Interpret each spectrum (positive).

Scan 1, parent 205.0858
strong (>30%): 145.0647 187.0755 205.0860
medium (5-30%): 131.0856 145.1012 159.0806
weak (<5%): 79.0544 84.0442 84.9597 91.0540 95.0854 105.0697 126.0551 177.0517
Composition C12H13O3+; not identified further. It comes off at 3.3 min.

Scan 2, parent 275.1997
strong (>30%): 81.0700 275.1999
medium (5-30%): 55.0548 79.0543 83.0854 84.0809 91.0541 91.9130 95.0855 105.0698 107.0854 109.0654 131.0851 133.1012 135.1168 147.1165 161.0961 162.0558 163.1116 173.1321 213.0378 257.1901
Formula only (level 4): ion C18H27O2+; adduct uncertain. It comes off at 3.3 min.

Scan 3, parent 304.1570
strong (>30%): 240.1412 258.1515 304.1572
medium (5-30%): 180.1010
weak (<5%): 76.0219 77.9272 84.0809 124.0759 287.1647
Best formula C14H25NO4S as [M+H]+; not identified further. It comes off at 3.3 min.

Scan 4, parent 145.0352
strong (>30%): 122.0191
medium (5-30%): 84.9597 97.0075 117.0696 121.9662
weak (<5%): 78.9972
No confident match or formula. It comes off at 3.3 min.

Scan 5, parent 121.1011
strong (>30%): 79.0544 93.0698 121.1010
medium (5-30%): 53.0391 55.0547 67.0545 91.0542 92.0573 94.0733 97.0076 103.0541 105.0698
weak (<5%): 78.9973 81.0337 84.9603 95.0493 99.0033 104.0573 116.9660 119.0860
Composition C9H13+; not identified further. It comes off at 3.3 min.

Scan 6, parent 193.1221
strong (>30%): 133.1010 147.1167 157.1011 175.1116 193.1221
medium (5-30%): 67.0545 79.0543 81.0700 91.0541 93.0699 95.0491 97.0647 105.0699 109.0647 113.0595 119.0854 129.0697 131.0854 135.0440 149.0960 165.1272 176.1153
Composition C12H17O2+; not identified further. It comes off at 3.4 min.

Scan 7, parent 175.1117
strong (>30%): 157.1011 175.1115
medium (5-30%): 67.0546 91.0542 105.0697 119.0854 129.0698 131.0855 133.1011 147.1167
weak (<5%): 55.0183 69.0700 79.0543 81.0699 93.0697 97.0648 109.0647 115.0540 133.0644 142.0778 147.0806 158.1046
Composition C12H15O+; not identified further. It comes off at 3.4 min.

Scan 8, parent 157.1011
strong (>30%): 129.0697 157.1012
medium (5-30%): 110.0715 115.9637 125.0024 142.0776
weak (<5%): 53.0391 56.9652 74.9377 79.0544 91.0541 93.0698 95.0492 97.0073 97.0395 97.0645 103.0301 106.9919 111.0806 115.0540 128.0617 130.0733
Composition C12H13+; not identified further. It comes off at 3.4 min.

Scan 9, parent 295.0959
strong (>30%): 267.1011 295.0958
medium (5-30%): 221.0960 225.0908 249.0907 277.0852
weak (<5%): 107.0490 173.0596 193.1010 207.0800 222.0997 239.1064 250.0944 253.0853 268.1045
Composition C18H15O4+; not identified further. It comes off at 3.4 min.

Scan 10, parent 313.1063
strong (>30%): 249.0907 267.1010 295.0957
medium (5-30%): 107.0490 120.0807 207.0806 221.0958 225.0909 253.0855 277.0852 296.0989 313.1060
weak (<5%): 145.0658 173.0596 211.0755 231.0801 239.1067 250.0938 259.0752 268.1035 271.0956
Composition C18H17O5+; not identified further. It comes off at 3.4 min.

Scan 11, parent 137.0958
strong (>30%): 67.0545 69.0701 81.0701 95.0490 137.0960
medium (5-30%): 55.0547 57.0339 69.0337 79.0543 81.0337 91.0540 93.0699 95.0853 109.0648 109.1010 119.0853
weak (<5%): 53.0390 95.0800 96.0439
Composition C9H13O+; not identified further. It comes off at 3.4 min.

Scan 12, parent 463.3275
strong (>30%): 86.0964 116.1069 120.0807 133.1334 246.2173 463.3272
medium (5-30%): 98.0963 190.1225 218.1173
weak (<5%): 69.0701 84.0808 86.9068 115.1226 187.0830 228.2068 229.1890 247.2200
Composition C25H43N4O4+; not identified further. It comes off at 3.5 min.

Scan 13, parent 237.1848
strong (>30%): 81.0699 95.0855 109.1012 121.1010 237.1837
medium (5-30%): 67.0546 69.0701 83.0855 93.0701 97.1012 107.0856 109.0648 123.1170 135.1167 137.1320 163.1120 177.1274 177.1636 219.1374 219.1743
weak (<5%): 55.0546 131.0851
Likely formula C15H24O2 ([M+H]+, ion C15H25O2+). It comes off at 3.5 min.

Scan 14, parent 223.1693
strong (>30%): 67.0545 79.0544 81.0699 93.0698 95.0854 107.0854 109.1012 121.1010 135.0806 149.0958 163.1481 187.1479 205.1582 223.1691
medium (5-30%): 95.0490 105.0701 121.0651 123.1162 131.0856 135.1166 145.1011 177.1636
Composition C14H23O2+; not identified further. It comes off at 3.5 min.

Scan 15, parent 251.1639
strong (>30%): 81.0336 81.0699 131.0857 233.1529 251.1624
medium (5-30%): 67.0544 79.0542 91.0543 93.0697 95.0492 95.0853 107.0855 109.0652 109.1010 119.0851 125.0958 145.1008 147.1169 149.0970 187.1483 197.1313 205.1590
No annotation. It comes off at 3.5 min.

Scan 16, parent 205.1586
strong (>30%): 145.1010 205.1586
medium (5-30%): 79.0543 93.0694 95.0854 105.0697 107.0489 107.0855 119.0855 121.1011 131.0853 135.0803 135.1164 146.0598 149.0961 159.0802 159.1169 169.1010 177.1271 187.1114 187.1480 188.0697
Composition C14H21O+; not identified further. Possibly an in-source product of scan 14. It comes off at 3.5 min.

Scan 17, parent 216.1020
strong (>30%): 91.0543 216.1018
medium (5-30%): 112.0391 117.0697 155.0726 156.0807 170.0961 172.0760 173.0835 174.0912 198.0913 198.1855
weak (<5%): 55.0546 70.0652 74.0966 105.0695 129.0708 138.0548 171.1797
Composition C13H14NO2+; not identified further. It comes off at 3.5 min.

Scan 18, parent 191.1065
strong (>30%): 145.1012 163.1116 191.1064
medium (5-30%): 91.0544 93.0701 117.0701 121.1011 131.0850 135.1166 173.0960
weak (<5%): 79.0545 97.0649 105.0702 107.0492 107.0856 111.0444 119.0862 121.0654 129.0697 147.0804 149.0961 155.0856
Composition C12H15O2+; not identified further. It comes off at 3.5 min.

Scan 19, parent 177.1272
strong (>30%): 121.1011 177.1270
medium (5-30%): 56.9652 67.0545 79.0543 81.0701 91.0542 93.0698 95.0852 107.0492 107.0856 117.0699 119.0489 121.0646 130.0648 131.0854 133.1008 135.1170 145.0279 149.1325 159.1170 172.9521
Composition C12H17O+; not identified further. May be an in-source fragment of scan 13. It comes off at 3.5 min.

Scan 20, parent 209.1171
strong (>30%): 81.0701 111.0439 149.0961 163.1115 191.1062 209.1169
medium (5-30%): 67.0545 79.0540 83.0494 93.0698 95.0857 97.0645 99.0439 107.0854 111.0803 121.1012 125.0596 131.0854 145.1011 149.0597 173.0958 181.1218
Composition C12H17O3+; not identified further. It comes off at 3.5 min.

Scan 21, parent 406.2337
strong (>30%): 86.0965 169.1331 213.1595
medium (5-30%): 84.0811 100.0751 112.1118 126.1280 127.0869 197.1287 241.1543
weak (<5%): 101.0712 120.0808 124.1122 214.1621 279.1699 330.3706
Likely formula C21H31N3O5 ([M+H]+, ion C21H32N3O5+). It comes off at 3.5 min.

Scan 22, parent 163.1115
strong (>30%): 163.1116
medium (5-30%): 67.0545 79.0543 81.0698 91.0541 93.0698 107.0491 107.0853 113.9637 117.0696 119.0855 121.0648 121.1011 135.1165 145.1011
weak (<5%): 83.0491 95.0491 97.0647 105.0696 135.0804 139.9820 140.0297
Composition C11H15O+; not identified further. It comes off at 3.5 min.

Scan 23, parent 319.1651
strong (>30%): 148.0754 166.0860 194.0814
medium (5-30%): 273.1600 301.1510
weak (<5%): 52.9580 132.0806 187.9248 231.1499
Likely formula C17H22N2O4 ([M+H]+, ion C17H23N2O4+). It comes off at 3.5 min.

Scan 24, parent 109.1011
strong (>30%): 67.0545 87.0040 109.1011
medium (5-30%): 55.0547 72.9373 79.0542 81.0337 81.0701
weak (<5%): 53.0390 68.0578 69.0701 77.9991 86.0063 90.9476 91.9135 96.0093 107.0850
Composition C8H13+; not identified further. It comes off at 3.5 min.

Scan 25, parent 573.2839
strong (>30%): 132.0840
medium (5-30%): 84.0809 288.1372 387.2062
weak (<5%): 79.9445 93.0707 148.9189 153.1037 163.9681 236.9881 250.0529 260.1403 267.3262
Unknown. It comes off at 3.6 min.

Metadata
Organism: Mus musculus
MS platform: Q Exactive
Preparation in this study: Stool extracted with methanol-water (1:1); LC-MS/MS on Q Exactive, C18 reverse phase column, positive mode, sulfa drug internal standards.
Latitude and longitude as deposited: 42.06 N, 87.67 W
Material: stool
Extract: methanol-water (1:1)
Treatment: MV
Method: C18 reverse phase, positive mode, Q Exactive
Time: post stress
Sleep: sleep deprivation
Strain: C57BL/6N
Study: ONR Primary - Stool
